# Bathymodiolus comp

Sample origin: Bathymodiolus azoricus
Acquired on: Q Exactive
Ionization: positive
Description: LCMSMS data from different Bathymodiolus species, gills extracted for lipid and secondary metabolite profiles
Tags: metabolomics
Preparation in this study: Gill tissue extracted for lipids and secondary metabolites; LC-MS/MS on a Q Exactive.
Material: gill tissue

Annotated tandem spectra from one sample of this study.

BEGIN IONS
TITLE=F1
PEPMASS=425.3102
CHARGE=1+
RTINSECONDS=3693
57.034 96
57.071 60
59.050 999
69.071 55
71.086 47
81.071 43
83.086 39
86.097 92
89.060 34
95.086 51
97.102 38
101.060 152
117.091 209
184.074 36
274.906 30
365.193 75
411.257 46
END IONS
Level 3: C21H44O8 | [M+H]+ | PPG (7) or isomer | CC(O)COC(C)COC(C)COC(C)COC(C)COC(C)COC(C)CO. Compound class: Organic oxygen compounds > Organooxygen compounds.
Fragment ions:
  57.034 = C3H5O+
  59.050 = C3H7O+
  89.060 = C4H9O2+
  117.091 = C6H13O2+

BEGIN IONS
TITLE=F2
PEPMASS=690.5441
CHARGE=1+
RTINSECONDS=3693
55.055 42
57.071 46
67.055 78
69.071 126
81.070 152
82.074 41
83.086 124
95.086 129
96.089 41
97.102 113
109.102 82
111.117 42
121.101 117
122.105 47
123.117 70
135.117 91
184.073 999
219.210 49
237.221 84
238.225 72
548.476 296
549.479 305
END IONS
Level 3: PC O-30:1 | C38H76NO7P | [M+H]+.
Fragment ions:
  55.055 = C4H7+
  57.071 = C4H9+
  67.055 = C5H7+
  69.071 = C5H9+
  81.070 = C6H9+
  83.086 = C6H11+
  95.086 = C7H11+
  97.102 = C7H13+
  109.102 = C8H13+
  111.117 = C8H15+
  121.101 = C9H13+
  123.117 = C9H15+
  135.117 = C10H15+
  184.073 = C5H15NO4P+
  219.210 = C16H27+
  237.221 = C16H29O+

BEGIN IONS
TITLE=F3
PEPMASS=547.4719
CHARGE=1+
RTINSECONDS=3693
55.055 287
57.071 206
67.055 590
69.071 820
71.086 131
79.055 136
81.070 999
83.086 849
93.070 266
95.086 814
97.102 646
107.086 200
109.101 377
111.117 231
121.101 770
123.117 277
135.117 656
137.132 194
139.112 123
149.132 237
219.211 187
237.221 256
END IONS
Composition C35H63O4+; not identified further. Likely class: Glycerolipids.
Fragment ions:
  55.055 = C4H7+
  57.071 = C4H9+
  67.055 = C5H7+
  69.071 = C5H9+
  71.086 = C5H11+
  79.055 = C6H7+
  81.070 = C6H9+
  83.086 = C6H11+
  93.070 = C7H9+
  95.086 = C7H11+
  97.102 = C7H13+
  107.086 = C8H11+
  109.101 = C8H13+
  111.117 = C8H15+
  121.101 = C9H13+
  123.117 = C9H15+
  135.117 = C10H15+
  137.132 = C10H17+
  139.112 = C9H15O+
  149.132 = C11H17+
  219.211 = C16H27+
  237.221 = C16H29O+

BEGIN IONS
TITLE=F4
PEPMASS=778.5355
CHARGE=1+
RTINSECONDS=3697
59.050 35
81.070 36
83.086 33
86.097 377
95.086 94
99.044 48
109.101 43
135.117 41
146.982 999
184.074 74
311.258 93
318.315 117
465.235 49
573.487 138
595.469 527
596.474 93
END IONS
Ion C42H78NNaO8P+, likely [M+Na]+ of C42H78NO8P; structure open. Likely class: Glycerophospholipids.
Fragment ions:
  86.097 = C5H12N+
  95.086 = C7H11+
  99.044 = C5H7O2+
  109.101 = C8H13+
  135.117 = C10H15+
  146.982 = C2H5NaO4P+
  311.258 = C19H35O3+
  318.315 = C22H40N+
  573.487 = C35H66NaO4+

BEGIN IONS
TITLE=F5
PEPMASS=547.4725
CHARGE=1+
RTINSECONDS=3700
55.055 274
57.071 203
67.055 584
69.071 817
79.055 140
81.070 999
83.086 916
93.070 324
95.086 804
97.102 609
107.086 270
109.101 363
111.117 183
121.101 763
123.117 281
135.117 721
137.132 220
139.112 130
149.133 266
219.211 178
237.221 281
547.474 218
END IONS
Composition C35H63O4+; not identified further.
Fragment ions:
  55.055 = C4H7+
  57.071 = C4H9+
  67.055 = C5H7+
  69.071 = C5H9+
  79.055 = C6H7+
  81.070 = C6H9+
  83.086 = C6H11+
  93.070 = C7H9+
  95.086 = C7H11+
  97.102 = C7H13+
  107.086 = C8H11+
  109.101 = C8H13+
  111.117 = C8H15+
  121.101 = C9H13+
  123.117 = C9H15+
  135.117 = C10H15+
  137.132 = C10H17+
  139.112 = C9H15O+
  149.133 = C11H17+
  219.211 = C16H27+
  237.221 = C16H29O+
  547.474 = C35H63O4+ precursor

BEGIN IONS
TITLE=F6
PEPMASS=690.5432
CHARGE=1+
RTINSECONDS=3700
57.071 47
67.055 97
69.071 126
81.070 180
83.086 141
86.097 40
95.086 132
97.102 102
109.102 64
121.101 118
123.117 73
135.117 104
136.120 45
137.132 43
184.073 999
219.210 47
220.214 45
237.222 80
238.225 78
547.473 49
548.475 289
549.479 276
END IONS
Level 3: PC O-30:1 | C38H76NO7P | [M+H]+.
Fragment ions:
  57.071 = C4H9+
  67.055 = C5H7+
  69.071 = C5H9+
  81.070 = C6H9+
  83.086 = C6H11+
  95.086 = C7H11+
  97.102 = C7H13+
  109.102 = C8H13+
  121.101 = C9H13+
  123.117 = C9H15+
  135.117 = C10H15+
  137.132 = C10H17+
  184.073 = C5H15NO4P+
  237.222 = C16H29O+
  547.473 = C35H63O4+

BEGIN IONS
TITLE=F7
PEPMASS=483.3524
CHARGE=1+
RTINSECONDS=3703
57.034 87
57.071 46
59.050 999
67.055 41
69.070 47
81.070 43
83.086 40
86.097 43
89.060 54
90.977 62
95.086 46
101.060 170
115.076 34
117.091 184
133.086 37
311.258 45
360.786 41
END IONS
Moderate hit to PPG (8), CC(O)COC(C)COC(C)COC(C)COC(C)COC(C)COC(C)COC(C)CO; C24H50O9 as [M+H]+. The formula is firmer than the structure.
Fragment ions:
  57.034 = C3H5O+
  59.050 = C3H7O+
  115.076 = C6H11O2+
  117.091 = C6H13O2+

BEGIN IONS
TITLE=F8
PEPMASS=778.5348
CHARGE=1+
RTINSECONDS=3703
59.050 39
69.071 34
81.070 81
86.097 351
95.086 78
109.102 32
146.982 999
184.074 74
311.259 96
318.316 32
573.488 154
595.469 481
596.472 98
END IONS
Ion C42H78NNaO8P+, likely [M+Na]+ of C42H78NO8P; structure open. Likely class: Glycerophospholipids.
Fragment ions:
  81.070 = C6H9+
  86.097 = C5H12N+
  95.086 = C7H11+
  146.982 = C2H5NaO4P+
  311.259 = C19H35O3+

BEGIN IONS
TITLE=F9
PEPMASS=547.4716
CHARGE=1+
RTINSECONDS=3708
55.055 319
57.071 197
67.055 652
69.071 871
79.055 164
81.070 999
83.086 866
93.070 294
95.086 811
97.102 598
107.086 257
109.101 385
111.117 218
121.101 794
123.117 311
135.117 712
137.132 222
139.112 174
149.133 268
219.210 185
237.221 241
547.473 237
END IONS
Composition C35H63O4+; not identified further.
Fragment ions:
  55.055 = C4H7+
  57.071 = C4H9+
  67.055 = C5H7+
  69.071 = C5H9+
  79.055 = C6H7+
  81.070 = C6H9+
  83.086 = C6H11+
  93.070 = C7H9+
  95.086 = C7H11+
  97.102 = C7H13+
  107.086 = C8H11+
  109.101 = C8H13+
  111.117 = C8H15+
  121.101 = C9H13+
  123.117 = C9H15+
  135.117 = C10H15+
  137.132 = C10H17+
  139.112 = C9H15O+
  149.133 = C11H17+
  219.210 = C16H27+
  237.221 = C16H29O+
  547.473 = C35H63O4+ precursor

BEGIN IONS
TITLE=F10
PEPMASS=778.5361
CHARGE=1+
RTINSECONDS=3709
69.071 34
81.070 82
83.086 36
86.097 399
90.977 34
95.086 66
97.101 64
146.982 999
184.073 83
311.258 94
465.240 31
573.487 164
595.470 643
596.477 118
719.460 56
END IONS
Ion C42H78NNaO8P+, likely [M+Na]+ of C42H78NO8P; structure open. Likely class: Glycerophospholipids.
Fragment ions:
  81.070 = C6H9+
  86.097 = C5H12N+
  95.086 = C7H11+
  97.101 = C7H13+
  146.982 = C2H5NaO4P+
  311.258 = C19H35O3+

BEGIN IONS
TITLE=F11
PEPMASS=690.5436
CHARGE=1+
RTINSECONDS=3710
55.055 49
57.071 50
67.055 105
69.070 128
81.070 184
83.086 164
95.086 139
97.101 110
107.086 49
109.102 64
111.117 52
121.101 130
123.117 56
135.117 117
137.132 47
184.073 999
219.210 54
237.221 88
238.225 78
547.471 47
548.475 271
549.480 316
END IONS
Level 3: PC O-30:1 | C38H76NO7P | [M+H]+.
Fragment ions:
  55.055 = C4H7+
  57.071 = C4H9+
  67.055 = C5H7+
  69.070 = C5H9+
  81.070 = C6H9+
  83.086 = C6H11+
  95.086 = C7H11+
  97.101 = C7H13+
  107.086 = C8H11+
  109.102 = C8H13+
  111.117 = C8H15+
  121.101 = C9H13+
  123.117 = C9H15+
  135.117 = C10H15+
  137.132 = C10H17+
  184.073 = C5H15NO4P+
  219.210 = C16H27+
  237.221 = C16H29O+

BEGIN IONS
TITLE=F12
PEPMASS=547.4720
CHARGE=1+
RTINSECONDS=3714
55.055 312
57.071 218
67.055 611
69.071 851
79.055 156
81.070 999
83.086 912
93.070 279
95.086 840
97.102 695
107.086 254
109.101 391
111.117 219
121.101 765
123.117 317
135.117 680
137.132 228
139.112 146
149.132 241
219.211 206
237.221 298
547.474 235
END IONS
Composition C35H63O4+; not identified further.
Fragment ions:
  55.055 = C4H7+
  57.071 = C4H9+
  67.055 = C5H7+
  69.071 = C5H9+
  79.055 = C6H7+
  81.070 = C6H9+
  83.086 = C6H11+
  93.070 = C7H9+
  95.086 = C7H11+
  97.102 = C7H13+
  107.086 = C8H11+
  109.101 = C8H13+
  111.117 = C8H15+
  121.101 = C9H13+
  123.117 = C9H15+
  135.117 = C10H15+
  137.132 = C10H17+
  139.112 = C9H15O+
  149.132 = C11H17+
  219.211 = C16H27+
  237.221 = C16H29O+
  547.474 = C35H63O4+ precursor

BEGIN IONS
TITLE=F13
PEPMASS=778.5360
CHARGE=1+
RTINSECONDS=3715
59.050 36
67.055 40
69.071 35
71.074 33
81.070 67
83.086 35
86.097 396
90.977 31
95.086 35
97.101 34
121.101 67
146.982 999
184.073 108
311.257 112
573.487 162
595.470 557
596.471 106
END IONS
Ion C42H78NNaO8P+, likely [M+Na]+ of C42H78NO8P; structure open. Likely class: Glycerophospholipids.
Fragment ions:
  67.055 = C5H7+
  81.070 = C6H9+
  86.097 = C5H12N+
  121.101 = C9H13+
  146.982 = C2H5NaO4P+
  311.257 = C17H36NaO3+

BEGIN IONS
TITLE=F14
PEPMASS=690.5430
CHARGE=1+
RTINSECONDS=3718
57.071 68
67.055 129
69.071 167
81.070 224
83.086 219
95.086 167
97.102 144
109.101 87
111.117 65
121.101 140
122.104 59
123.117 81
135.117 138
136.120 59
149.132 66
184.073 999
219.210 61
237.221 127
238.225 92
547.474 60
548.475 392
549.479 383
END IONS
Level 3: PC O-30:1 | C38H76NO7P | [M+H]+. Only the total of carbons and double bonds is known.
Fragment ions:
  57.071 = C4H9+
  67.055 = C5H7+
  69.071 = C5H9+
  81.070 = C6H9+
  83.086 = C6H11+
  95.086 = C7H11+
  97.102 = C7H13+
  109.101 = C8H13+
  111.117 = C8H15+
  121.101 = C9H13+
  123.117 = C9H15+
  135.117 = C10H15+
  149.132 = C11H17+
  184.073 = C5H15NO4P+
  547.474 = C35H63O4+

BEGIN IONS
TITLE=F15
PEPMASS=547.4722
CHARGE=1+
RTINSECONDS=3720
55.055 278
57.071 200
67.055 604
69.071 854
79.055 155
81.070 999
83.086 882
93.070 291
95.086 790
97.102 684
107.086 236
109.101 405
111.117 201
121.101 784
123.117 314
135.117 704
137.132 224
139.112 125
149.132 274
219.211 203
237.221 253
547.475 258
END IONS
Composition C35H63O4+; not identified further. Likely class: Glycerolipids.
Fragment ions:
  55.055 = C4H7+
  57.071 = C4H9+
  67.055 = C5H7+
  69.071 = C5H9+
  79.055 = C6H7+
  81.070 = C6H9+
  83.086 = C6H11+
  93.070 = C7H9+
  95.086 = C7H11+
  97.102 = C7H13+
  107.086 = C8H11+
  109.101 = C8H13+
  111.117 = C8H15+
  121.101 = C9H13+
  123.117 = C9H15+
  135.117 = C10H15+
  137.132 = C10H17+
  139.112 = C9H15O+
  149.132 = C11H17+
  219.211 = C16H27+
  237.221 = C16H29O+
  547.475 = C35H63O4+ precursor

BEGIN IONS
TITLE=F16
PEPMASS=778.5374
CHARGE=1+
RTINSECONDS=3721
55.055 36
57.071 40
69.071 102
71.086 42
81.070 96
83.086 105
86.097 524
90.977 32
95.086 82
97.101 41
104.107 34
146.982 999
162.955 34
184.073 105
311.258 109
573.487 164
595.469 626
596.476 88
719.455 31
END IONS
Ion C42H78NNaO8P+, likely [M+Na]+ of C42H78NO8P; structure open. Likely class: Glycerophospholipids.
Fragment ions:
  69.071 = C5H9+
  71.086 = C5H11+
  81.070 = C6H9+
  83.086 = C6H11+
  86.097 = C5H12N+
  95.086 = C7H11+
  97.101 = C7H13+
  146.982 = C2H5NaO4P+
  311.258 = C19H35O3+
  573.487 = C35H66NaO4+

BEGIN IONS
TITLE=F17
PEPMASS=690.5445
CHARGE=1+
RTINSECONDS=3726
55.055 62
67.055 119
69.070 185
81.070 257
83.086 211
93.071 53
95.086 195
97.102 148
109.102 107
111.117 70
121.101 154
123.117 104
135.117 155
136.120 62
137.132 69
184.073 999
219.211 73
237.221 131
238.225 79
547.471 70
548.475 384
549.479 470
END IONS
[M+H]+ of PC O-30:1, C38H76NO7P (rule-based lipid annotation).
Fragment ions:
  55.055 = C4H7+
  67.055 = C5H7+
  69.070 = C5H9+
  81.070 = C6H9+
  83.086 = C6H11+
  93.071 = C7H9+
  95.086 = C7H11+
  97.102 = C7H13+
  109.102 = C8H13+
  111.117 = C8H15+
  121.101 = C9H13+
  123.117 = C9H15+
  135.117 = C10H15+
  137.132 = C10H17+
  184.073 = C5H15NO4P+
  219.211 = C16H27+
  237.221 = C16H29O+
  549.479 = C34H63NO4+•

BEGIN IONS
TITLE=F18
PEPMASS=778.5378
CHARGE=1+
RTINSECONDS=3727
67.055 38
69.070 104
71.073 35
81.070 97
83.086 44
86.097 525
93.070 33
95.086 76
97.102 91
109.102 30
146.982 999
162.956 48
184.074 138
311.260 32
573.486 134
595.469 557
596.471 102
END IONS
Ion C42H78NNaO8P+, likely [M+Na]+ of C42H78NO8P; structure open. Likely class: Glycerophospholipids.
Fragment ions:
  69.070 = C5H9+
  81.070 = C6H9+
  83.086 = C6H11+
  86.097 = C5H12N+
  95.086 = C7H11+
  97.102 = C7H13+
  146.982 = C2H5NaO4P+
  573.486 = C35H66NaO4+

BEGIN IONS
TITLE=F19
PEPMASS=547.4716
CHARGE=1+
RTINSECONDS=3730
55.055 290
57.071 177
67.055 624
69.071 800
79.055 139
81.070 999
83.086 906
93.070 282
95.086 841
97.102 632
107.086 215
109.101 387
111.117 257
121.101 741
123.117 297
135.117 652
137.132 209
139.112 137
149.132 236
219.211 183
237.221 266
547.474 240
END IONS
Composition C35H63O4+; not identified further. Likely class: Glycerolipids.
Fragment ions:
  55.055 = C4H7+
  57.071 = C4H9+
  67.055 = C5H7+
  69.071 = C5H9+
  79.055 = C6H7+
  81.070 = C6H9+
  83.086 = C6H11+
  93.070 = C7H9+
  95.086 = C7H11+
  97.102 = C7H13+
  107.086 = C8H11+
  109.101 = C8H13+
  111.117 = C8H15+
  121.101 = C9H13+
  123.117 = C9H15+
  135.117 = C10H15+
  137.132 = C10H17+
  139.112 = C9H15O+
  149.132 = C11H17+
  219.211 = C16H27+
  237.221 = C16H29O+
  547.474 = C35H63O4+ precursor

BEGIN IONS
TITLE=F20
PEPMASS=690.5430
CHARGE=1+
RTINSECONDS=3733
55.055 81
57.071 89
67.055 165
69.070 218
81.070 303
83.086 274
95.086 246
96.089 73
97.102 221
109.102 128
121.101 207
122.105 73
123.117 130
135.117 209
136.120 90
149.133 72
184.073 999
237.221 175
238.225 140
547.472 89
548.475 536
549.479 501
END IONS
ether phosphatidylcholine; PC O-30:1; C38H76NO7P; [M+H]+.
Fragment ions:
  55.055 = C4H7+
  57.071 = C4H9+
  67.055 = C5H7+
  69.070 = C5H9+
  81.070 = C6H9+
  83.086 = C6H11+
  95.086 = C7H11+
  97.102 = C7H13+
  109.102 = C8H13+
  121.101 = C9H13+
  123.117 = C9H15+
  135.117 = C10H15+
  149.133 = C11H17+
  184.073 = C5H15NO4P+
  237.221 = C16H29O+
  547.472 = C35H63O4+

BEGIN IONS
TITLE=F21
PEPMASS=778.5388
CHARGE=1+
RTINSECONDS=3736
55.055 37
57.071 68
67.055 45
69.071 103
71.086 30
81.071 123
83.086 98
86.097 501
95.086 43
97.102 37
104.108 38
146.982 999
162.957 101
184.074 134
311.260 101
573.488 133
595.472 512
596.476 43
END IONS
Ion C42H78NNaO8P+, likely [M+Na]+ of C42H78NO8P; structure open. Likely class: Glycerophospholipids.
Fragment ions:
  57.071 = C4H9+
  67.055 = C5H7+
  69.071 = C5H9+
  81.071 = C6H9+
  83.086 = C6H11+
  86.097 = C5H12N+
  95.086 = C7H11+
  146.982 = C2H5NaO4P+
  311.260 = C19H35O3+

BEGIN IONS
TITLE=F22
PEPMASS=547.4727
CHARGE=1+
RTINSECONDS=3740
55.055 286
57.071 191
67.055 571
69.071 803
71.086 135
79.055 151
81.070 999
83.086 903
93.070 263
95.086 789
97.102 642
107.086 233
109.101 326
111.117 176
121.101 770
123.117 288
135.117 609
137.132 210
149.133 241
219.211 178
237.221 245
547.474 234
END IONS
Ion C35H63O4+, likely [M+H-H2O]+ of C35H64O5; structure open. Likely class: Glycerolipids.
Fragment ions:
  55.055 = C4H7+
  57.071 = C4H9+
  67.055 = C5H7+
  69.071 = C5H9+
  71.086 = C5H11+
  79.055 = C6H7+
  81.070 = C6H9+
  83.086 = C6H11+
  93.070 = C7H9+
  95.086 = C7H11+
  97.102 = C7H13+
  107.086 = C8H11+
  109.101 = C8H13+
  111.117 = C8H15+
  121.101 = C9H13+
  123.117 = C9H15+
  135.117 = C10H15+
  137.132 = C10H17+
  149.133 = C11H17+
  219.211 = C16H27+
  237.221 = C16H29O+
  547.474 = C35H63O4+ precursor

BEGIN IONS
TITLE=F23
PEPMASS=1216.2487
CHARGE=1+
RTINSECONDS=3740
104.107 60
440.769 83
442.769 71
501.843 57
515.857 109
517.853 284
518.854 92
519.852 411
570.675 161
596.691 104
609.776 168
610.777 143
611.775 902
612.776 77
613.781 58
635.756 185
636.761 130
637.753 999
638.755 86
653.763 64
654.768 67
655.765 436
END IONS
No confident match or formula.

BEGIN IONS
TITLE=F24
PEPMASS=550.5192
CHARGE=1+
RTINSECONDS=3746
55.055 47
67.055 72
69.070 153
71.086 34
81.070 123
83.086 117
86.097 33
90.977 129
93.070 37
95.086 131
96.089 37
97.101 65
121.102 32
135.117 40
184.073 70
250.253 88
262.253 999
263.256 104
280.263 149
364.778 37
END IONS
Ion C35H68NO3+, likely [M+H]+ of C35H67NO3; structure open. Likely class: Fatty Acyls.
Fragment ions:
  55.055 = C4H7+
  67.055 = C5H7+
  69.070 = C5H9+
  81.070 = C6H9+
  83.086 = C6H11+
  95.086 = C7H11+
  97.101 = C7H13+
  250.253 = C17H32N+
  262.253 = C18H32N+

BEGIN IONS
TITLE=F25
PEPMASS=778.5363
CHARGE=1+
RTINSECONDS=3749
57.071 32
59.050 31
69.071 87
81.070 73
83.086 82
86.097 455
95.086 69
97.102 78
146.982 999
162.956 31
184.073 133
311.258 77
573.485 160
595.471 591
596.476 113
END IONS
Ion C42H78NNaO8P+, likely [M+Na]+ of C42H78NO8P; structure open. Likely class: Glycerophospholipids.
Fragment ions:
  69.071 = C5H9+
  81.070 = C6H9+
  83.086 = C6H11+
  86.097 = C5H12N+
  95.086 = C7H11+
  97.102 = C7H13+
  146.982 = C2H5NaO4P+
  311.258 = C19H35O3+
